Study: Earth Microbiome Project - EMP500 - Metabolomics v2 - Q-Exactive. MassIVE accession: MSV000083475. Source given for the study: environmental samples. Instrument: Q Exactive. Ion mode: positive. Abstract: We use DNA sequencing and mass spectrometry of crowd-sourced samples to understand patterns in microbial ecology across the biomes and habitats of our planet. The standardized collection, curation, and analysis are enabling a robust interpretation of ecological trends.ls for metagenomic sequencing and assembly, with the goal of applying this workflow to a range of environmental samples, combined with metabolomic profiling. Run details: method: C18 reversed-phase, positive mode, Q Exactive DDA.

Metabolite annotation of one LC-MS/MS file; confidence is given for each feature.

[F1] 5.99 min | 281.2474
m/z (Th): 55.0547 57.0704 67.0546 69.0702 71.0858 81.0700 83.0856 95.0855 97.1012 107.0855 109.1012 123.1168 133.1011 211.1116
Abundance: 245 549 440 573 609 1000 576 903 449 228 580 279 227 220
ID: The ion is C18H33O2+.

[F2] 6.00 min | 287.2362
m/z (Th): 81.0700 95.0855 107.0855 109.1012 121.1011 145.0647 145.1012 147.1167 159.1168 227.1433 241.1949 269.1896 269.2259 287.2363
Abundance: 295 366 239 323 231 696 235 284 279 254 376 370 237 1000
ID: Peaks explained: 241.1949 C18H25+, 145.0647 C10H9O+, 95.0855 C7H11+. The ion is C20H31O+.

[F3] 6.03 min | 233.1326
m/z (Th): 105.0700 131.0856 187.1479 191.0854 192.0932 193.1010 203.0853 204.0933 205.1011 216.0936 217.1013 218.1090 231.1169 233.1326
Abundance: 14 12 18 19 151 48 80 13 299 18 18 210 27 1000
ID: Main product ions: 205.1011 C16H13+, 203.0853 C16H11+, 193.1010 C15H13+, 191.0854 C15H11+. The ion is C18H17+.

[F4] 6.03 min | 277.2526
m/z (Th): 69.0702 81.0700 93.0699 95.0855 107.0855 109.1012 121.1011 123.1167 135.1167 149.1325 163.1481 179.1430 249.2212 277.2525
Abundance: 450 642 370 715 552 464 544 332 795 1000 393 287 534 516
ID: Fragments: 149.1325 C11H17+, 135.1167 C10H15+. The ion is C19H33O+.
Ranked candidates: CCCCCC(O)C=CC=CCCCCCCCC(C)=O as [M+H-H2O]+ (in silico), p=12% | 5alpha-Androstan-3beta-ol, CC12CCCC1C1CCC3CC(O)CCC3(C)C1CC2 as [M+H]+, p=3% | not listed, p=85%

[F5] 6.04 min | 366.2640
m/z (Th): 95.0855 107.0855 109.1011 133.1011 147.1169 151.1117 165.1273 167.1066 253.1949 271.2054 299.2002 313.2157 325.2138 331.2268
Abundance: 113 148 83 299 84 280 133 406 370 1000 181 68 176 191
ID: Main product ions: 271.2054 C19H27O+, 253.1949 C19H25+, 167.1066 C10H15O2+. The ion is C21H36NO4+.
